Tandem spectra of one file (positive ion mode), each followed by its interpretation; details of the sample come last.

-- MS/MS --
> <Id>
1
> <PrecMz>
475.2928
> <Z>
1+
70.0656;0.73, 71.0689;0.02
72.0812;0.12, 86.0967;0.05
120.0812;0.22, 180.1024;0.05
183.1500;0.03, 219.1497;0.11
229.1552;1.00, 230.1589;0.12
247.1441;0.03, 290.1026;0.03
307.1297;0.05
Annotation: Likely formula C25H38N4O5 ([M+H]+, ion C25H39N4O5+). Estimated probability 1.00. Retention time: 186 s.
Annotated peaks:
70.0656 = C4H8N+
72.0812 = C4H10N+
86.0967 = C5H12N+
120.0812 = C8H10N+
180.1024 = C10H14NO2+
219.1497 = C13H19N2O+
229.1552 = C11H21N2O3+
307.1297 = C15H19N2O5+
Ranked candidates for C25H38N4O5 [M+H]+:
CCC(C)C(NC(=O)C1CCCN1C(=O)C(Cc1ccccc1)NC(=O)C(N)C(C)C)C(=O)O (in silico): 0.08
CC(C)CC(NC(=O)C1CCCN1C(=O)C(Cc1ccccc1)NC(=O)C(N)C(C)C)C(=O)O (in silico): 0.07
none of these: 0.85

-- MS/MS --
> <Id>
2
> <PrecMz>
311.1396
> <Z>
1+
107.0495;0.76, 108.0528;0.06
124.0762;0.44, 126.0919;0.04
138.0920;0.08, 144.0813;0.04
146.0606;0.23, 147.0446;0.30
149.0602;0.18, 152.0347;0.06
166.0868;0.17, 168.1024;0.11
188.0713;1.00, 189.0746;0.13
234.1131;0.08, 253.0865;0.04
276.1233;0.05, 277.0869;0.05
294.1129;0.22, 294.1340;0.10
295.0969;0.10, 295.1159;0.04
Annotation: Likely formula C18H18N2O3 ([M+H]+, ion C18H19N2O3+). Estimated probability 0.89. Retention time: 179 s.
Annotated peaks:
107.0495 = C7H7O+
124.0762 = C7H10NO+
126.0919 = C7H12NO+
138.0920 = C8H12NO+
144.0813 = C10H10N+
146.0606 = C9H8NO+
147.0446 = C9H7O2+
149.0602 = C9H9O2+
152.0347 = C7H6NO3+
166.0868 = C9H12NO2+
168.1024 = C9H14NO2+
188.0713 = C11H10NO2+
234.1131 = C13H16NO3+ (C5H3N lost)
294.1129 = C18H16NO3+ (NH3 lost)
Ranked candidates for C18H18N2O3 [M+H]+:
O=C(O)C(Cc1c[nH]c2ccccc12)NCc1ccc(O)cc1: 0.10
O=C(O)C(Cc1c[nH]c2ccccc12)NCc1ccccc1O: 0.03
none of these: 0.87

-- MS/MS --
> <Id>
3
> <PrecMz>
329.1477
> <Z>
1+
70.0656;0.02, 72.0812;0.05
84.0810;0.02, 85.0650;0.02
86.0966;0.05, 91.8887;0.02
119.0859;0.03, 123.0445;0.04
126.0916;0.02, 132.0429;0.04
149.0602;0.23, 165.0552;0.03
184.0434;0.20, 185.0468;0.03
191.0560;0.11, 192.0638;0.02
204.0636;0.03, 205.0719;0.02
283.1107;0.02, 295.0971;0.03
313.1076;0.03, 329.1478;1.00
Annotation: The ion is C16H22N2NaO4+. This ion alone may not settle the call. Estimated probability 0.96. Retention time: 172 s.
Annotated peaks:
70.0656 = C4H8N+
72.0812 = C4H10N+
84.0810 = C5H10N+
85.0650 = C5H9O+
86.0966 = C5H12N+
119.0859 = C9H11+
123.0445 = C7H7O2+
126.0916 = C7H12NO+
132.0429 = C6H7NNaO+
149.0602 = C9H9O2+
165.0552 = C9H9O3+
191.0560 = C8H10NNaO3+•
192.0638 = C8H11NNaO3+
204.0636 = C9H11NNaO3+
329.1478 = precursor

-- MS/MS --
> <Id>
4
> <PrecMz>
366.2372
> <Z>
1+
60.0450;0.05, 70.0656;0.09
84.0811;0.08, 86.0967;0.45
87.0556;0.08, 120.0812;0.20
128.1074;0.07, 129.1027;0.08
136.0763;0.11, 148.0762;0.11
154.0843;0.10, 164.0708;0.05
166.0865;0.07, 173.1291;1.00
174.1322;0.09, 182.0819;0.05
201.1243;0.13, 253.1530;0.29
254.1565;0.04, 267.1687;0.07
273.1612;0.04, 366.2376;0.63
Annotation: Likely formula C17H33N3O4 ([M+Na]+, ion C17H33N3NaO4+). Estimated probability 0.95. Retention time: 165 s.
Annotated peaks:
60.0450 = C2H6NO+
70.0656 = C4H8N+
84.0811 = C5H10N+
86.0967 = C5H12N+
87.0556 = C3H7N2O+
120.0812 = C8H10N+
128.1074 = C7H14NO+
129.1027 = C6H13N2O+
136.0763 = C8H10NO+
148.0762 = C9H10NO+
154.0843 = C6H13NNaO2+
164.0708 = C9H10NO2+
166.0865 = C9H12NO2+
173.1291 = C8H17N2O2+
182.0819 = C9H12NO3+
201.1243 = C9H17N2O3+
253.1530 = C11H22N2NaO3+
267.1687 = C12H24N2NaO3+ (C5H9NO lost)
366.2376 = precursor

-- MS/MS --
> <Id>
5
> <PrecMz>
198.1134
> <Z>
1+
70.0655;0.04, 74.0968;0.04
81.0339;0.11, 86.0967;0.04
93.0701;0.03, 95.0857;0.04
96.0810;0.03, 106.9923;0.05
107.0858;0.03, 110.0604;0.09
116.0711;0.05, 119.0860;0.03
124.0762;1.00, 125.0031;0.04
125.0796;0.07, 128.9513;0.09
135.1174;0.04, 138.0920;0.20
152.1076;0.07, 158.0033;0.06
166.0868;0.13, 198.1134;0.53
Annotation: The ion is C10H16NO3+. May be an in-source fragment. Estimated probability 0.92. Retention time: 171 s.
Annotated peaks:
74.0968 = C4H12N+
81.0339 = C5H5O+
110.0604 = C6H8NO+ (C4H8O2 lost)
116.0711 = C5H10NO2+ (C5H6O lost)
124.0762 = C7H10NO+ (C3H6O2 lost)
138.0920 = C8H12NO+ (C2H4O2 lost)
152.1076 = C9H14NO+ (CH2O2 lost)
166.0868 = C9H12NO2+ (CH4O lost)
198.1134 = precursor

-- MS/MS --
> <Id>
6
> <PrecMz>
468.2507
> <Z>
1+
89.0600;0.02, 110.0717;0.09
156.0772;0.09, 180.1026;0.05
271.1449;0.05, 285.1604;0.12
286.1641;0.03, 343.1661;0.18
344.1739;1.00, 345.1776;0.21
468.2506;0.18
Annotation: The ion is C26H34N3O5+. May be an in-source fragment. Estimated probability 0.92. Retention time: 192 s.
Annotated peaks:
110.0717 = C5H8N3+
156.0772 = C6H10N3O2+
180.1026 = C10H14NO2+
271.1449 = C16H19N2O2+
285.1604 = C17H21N2O2+
343.1661 = C19H23N2O4+
344.1739 = C19H24N2O4+•
468.2506 = precursor

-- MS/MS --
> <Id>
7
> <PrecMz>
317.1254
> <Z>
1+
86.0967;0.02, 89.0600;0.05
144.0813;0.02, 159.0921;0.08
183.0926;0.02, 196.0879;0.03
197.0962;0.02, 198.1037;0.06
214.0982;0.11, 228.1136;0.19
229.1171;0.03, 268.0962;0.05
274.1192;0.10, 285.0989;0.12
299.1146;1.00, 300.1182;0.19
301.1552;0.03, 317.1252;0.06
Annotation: Likely formula C15H16N4O4 ([M+H]+, ion C15H17N4O4+). Likely class: Pteridines and derivatives. Estimated probability 0.94. Retention time: 168 s.
Annotated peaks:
159.0921 = C10H11N2+
198.1037 = C12H12N3+
214.0982 = C12H12N3O+
228.1136 = C13H14N3O+ (C2H3NO3 lost)
274.1192 = C14H16N3O3+ (HNCO lost)
285.0989 = C14H13N4O3+ (CH4O lost)
299.1146 = C15H15N4O3+ (H2O lost)
317.1252 = precursor

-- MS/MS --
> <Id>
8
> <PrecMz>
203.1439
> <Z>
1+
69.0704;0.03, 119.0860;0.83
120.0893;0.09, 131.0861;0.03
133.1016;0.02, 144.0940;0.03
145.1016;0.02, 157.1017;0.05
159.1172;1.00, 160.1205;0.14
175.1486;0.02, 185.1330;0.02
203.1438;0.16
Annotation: The ion is C14H19O+. Estimated probability 0.99. Retention time: 169 s.
Annotated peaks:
119.0860 = C9H11+ (C5H8O lost)
157.1017 = C12H13+ (C2H6O lost)
159.1172 = C12H15+ (C2H4O lost)
203.1438 = precursor

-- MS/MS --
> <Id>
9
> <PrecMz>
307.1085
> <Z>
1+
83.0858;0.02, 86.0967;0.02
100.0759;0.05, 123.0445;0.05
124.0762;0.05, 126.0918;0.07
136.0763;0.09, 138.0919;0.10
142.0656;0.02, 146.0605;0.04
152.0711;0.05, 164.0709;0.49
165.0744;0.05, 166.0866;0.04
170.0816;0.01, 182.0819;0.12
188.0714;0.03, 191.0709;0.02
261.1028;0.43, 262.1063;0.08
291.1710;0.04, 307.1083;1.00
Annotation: Ion formula probably C18H15N2O3+. Estimated probability 0.59. Retention time: 175 s.
Annotated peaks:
123.0445 = C7H7O2+
136.0763 = C8H10NO+
146.0605 = C9H8NO+
152.0711 = C8H10NO2+
164.0709 = C9H10NO2+
188.0714 = C11H10NO2+
191.0709 = C11H11O3+
261.1028 = C17H13N2O+ (CH2O2 lost)
307.1083 = precursor

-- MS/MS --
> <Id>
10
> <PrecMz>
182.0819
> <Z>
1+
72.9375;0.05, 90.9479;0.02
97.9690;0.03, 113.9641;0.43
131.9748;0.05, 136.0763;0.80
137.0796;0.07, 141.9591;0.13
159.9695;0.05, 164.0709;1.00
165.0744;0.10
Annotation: Likely formula C9H11NO3 ([M+H]+, ion C9H12NO3+). Estimated probability 0.90. Retention time: 173 s.
Annotated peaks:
136.0763 = C8H10NO+ (CH2O2 lost)
164.0709 = C9H10NO2+ (H2O lost)

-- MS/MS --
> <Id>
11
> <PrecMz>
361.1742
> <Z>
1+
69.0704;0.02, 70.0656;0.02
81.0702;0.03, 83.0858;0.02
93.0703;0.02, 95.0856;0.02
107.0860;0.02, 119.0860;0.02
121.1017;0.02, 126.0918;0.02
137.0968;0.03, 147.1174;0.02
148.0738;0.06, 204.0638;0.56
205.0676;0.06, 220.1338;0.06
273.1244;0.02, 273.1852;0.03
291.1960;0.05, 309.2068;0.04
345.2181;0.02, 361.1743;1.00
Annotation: The ion is C17H26N2NaO5+. This ion alone may not settle the call. Estimated probability 0.94. Retention time: 187 s.
Annotated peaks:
70.0656 = C4H8N+
81.0702 = C6H9+
137.0968 = C9H13O+
148.0738 = C7H11NNaO+
204.0638 = C9H11NNaO3+
220.1338 = C13H18NO2+
361.1743 = precursor

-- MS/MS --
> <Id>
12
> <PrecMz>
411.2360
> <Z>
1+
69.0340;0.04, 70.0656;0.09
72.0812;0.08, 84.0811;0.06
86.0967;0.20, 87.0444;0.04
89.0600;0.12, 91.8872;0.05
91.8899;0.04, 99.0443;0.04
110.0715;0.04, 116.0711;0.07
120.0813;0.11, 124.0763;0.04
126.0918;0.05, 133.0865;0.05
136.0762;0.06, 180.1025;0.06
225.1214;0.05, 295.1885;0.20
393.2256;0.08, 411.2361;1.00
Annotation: Best formula C18H30N6O5 as [M+H]+; not identified further. Retention time: 176 s.
Annotated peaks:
69.0340 = C4H5O+
70.0656 = C4H8N+
72.0812 = C4H10N+
84.0811 = C5H10N+
86.0967 = C5H12N+
87.0444 = C4H7O2+
99.0443 = C5H7O2+
110.0715 = C5H8N3+
116.0711 = C5H10NO2+
120.0813 = C8H10N+
124.0763 = C7H10NO+
126.0918 = C7H12NO+
136.0762 = C8H10NO+
180.1025 = C10H14NO2+
295.1885 = C13H23N6O2+
393.2256 = C18H29N6O4+ (H2O lost)
411.2361 = precursor

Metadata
Organism: Homo sapiens
Mass spectrometer: Q Exactive
Material form: aqueous
Method: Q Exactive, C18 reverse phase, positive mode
Material: feces
Treatment: omnivore diet
Extract: methanol-water (1:1)
Project: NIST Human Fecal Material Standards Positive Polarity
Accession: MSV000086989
